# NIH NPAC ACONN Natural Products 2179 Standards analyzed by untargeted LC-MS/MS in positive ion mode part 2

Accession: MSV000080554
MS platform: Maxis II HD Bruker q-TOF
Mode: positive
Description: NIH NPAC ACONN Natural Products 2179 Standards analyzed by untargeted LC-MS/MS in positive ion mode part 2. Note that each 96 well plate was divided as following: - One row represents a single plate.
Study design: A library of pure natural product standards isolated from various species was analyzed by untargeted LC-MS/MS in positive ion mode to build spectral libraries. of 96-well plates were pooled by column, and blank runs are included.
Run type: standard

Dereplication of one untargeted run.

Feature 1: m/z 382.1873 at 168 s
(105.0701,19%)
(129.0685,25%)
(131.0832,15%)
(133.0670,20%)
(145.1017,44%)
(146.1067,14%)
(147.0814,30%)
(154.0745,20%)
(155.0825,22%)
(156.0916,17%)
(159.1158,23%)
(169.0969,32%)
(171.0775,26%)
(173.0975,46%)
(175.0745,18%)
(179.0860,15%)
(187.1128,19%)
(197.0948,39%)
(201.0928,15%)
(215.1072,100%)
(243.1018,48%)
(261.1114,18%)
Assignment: C=C(C)C(=O)OC1CC(C)(O)C(=O)CC(O)C(C)=CC2OC(=O)C(=C)C21; C19H24O7, [M+NH4]+. No standard was run. Class: Prenol lipids.
Possible structures for C19H24O7 [M+NH4]+ (probability): 1.00 C=C(C)C(=O)OC1CC(C)(O)C(=O)CC(O)C(C)=CC2OC(=O)C(=C)C21; 0.00 not listed

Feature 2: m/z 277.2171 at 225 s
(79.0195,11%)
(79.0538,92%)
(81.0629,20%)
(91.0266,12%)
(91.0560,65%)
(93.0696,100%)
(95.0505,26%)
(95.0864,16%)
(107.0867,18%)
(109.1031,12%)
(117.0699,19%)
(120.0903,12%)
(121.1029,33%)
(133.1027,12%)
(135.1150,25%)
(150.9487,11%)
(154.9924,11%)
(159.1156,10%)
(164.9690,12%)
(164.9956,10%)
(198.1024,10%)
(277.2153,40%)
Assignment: The ion is C18H29O2+.

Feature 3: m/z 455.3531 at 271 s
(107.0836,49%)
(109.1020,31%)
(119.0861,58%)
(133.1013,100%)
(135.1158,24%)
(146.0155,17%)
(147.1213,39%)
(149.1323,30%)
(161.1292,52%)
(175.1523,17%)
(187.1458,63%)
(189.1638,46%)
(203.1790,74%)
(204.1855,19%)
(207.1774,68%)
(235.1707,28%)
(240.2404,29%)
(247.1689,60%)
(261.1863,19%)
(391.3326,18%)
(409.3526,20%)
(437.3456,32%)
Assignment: The ion is C30H47O3+. Class: Prenol lipids.

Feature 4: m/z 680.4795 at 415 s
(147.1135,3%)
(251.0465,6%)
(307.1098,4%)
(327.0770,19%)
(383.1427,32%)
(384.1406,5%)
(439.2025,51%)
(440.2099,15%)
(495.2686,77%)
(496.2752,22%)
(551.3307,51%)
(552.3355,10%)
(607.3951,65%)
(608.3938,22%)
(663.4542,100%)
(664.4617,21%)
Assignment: The ion is C42H67NO4P+. Class: Organic phosphoric acids and derivatives.
